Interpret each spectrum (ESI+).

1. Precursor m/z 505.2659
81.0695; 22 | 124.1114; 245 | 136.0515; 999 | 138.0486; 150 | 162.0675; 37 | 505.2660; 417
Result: Not annotated. tR 14.9 min.

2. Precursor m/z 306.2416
92.0489; 98 <C6H6N+> | 94.0645; 60 <C6H8N+> | 106.0645; 42 <C7H8N+> | 117.0568; 25 | 120.0437; 999 <C7H6NO+> | 121.0469; 75 | 132.0799; 116 <C9H10N+> | 144.0800; 117 <C10H10N+> | 150.0905; 101 <C9H12NO+> | 158.0955; 26 | 270.2207; 56 <C19H28N+ (2 H2O lost)> | 288.2311; 320 <C19H30NO+ (H2O lost)>
Result: The ion is C19H32NO2+. Confidence 1.00. tR 13.9 min.

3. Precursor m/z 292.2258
92.0489; 109 <C6H6N+> | 120.0439; 999 <C7H6NO+> | 136.0755; 50 <C8H10NO+> | 274.2158; 325 <C18H28NO+ (H2O lost)>
Result: Likely formula C18H29NO2 ([M+H]+, ion C18H30NO2+). Confidence 0.99. tR 13.3 min.
Structure candidates for C18H29NO2 [M+H]+, most likely first: CCCCCCCCCC(O)CC(=O)c1ccccc1N (in silico), p=0.20 | not listed, p=0.80

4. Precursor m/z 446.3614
95.0849; 51 <C7H11+> | 120.0801; 922 <C8H10N+> | 132.0798; 130 <C9H10N+> | 144.0800; 999 <C10H10N+> | 428.3518; 458 <C28H46NO2+ (H2O lost)>
Result: Likely formula C28H47NO3 ([M+H]+, ion C28H48NO3+). Confidence 0.78. tR 19.6 min.

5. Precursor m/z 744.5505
83.0852; 260 <C6H11+> | 95.0853; 437 <C7H11+> | 97.1008; 249 <C7H13+> | 109.1007; 225 <C8H13+> | 121.1007; 169 <C9H13+> | 135.1160; 189 <C10H15+> | 149.1324; 139 <C11H17+> | 163.1475; 80 <C12H19+> | 233.2275; 59 | 261.2578; 44 <C19H33+> | 294.2787; 142 <C19H36NO+> | 325.2740; 83 <C20H37O3+> | 589.5165; 158 <C38H69O4+> | 603.5339; 999 <C39H71O4+> | 744.5527; 524 <C41H79NO8P+ (precursor)>
Result: Lipid: PE 36:2 (C41H78NO8P, [M+H]+). tR 18.7 min.

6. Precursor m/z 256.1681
173.0829; 489 <C11H11NO+•> | 184.0753; 102 <C12H10NO+ (C5H12 lost)> | 198.0914; 55 <C13H12NO+ (C4H10 lost)> | 256.1691; 999 <C17H22NO+ (precursor)>
Result: The ion is C17H22NO+. Confidence 1.00. tR 15.5 min.

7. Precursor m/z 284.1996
144.0804; 46 <C10H10N+> | 173.0829; 522 <C11H11NO+•> | 186.0898; 81 <C12H12NO+ (C7H14 lost)> | 284.2003; 999 <C19H26NO+ (precursor)>
Result: Likely formula C19H25NO ([M+H]+, ion C19H26NO+). Confidence 0.99. tR 14.7 min.
Structure candidates for C19H25NO [M+H]+, most likely first: 3-methyl-2-[(E)-non-2-enyl]-1H-quinolin-4-one, CCCCCCC=CCc1[nH]c2ccccc2c(=O)c1C, p=0.48 | not listed, p=0.52

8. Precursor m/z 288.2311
92.0489; 121 <C6H6N+> | 106.0645; 160 <C7H8N+> | 120.0437; 999 <C7H6NO+> | 121.0467; 76 | 132.0801; 51 <C9H10N+> | 134.0955; 25 | 144.0802; 296 <C10H10N+> | 158.0957; 65 <C11H12N+> | 172.1111; 38 | 270.2210; 178 <C19H28N+ (H2O lost)> | 286.2159; 94 | 288.2310; 842 <C19H30NO+ (precursor)>
Result: The ion is C19H30NO+. Confidence 0.99. May be an in-source fragment of scan 2. tR 13.9 min.

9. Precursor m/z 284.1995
144.0804; 60 <C10H10N+> | 173.0830; 689 <C11H11NO+•> | 186.0909; 114 <C12H12NO+ (C7H14 lost)> | 198.0906; 71 <C13H12NO+ (C6H14 lost)> | 200.1058; 34 <C13H14NO+ (C6H12 lost)> | 284.2005; 999 <C19H26NO+ (precursor)>
Result: Likely formula C19H25NO ([M+H]+, ion C19H26NO+). Confidence 0.99. tR 14.0 min.
Structure candidates for C19H25NO [M+H]+, most likely first: 3-methyl-2-[(E)-non-2-enyl]-1H-quinolin-4-one, CCCCCCC=CCc1[nH]c2ccccc2c(=O)c1C, p=0.48 | not listed, p=0.52

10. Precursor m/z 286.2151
81.0697; 38 <C6H9+> | 92.0491; 79 <C6H6N+> | 106.0648; 146 <C7H8N+> | 120.0439; 763 <C7H6NO+> | 121.0470; 50 | 130.0645; 133 <C9H8N+> | 132.0803; 82 <C9H10N+> | 144.0803; 156 <C10H10N+> | 146.0960; 68 <C10H12N+> | 160.0753; 349 <C10H10NO+> | 161.0806; 62 | 168.0801; 41 | 170.0961; 78 <C12H12N+> | 173.0831; 124 <C11H11NO+•> | 182.0958; 60 | 184.1112; 64 <C13H14N+> | 214.1588; 43 <C15H20N+ (C4H8O lost)> | 228.1743; 72 <C16H22N+ (C3H6O lost)> | 258.2217; 39 <C18H28N+ (CO lost)> | 268.2056; 266 <C19H26N+ (H2O lost)> | 284.2007; 158 | 286.2162; 999 <C19H28NO+ (precursor)>
Result: The ion is C19H28NO+. Confidence 1.00. tR 13.1 min.

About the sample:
Source: Burkholderia ambifaria
Acquired on: impact II
Sample: medium: LB; extract: ethyl acetate; strain: HI4274; time: 48 h
Data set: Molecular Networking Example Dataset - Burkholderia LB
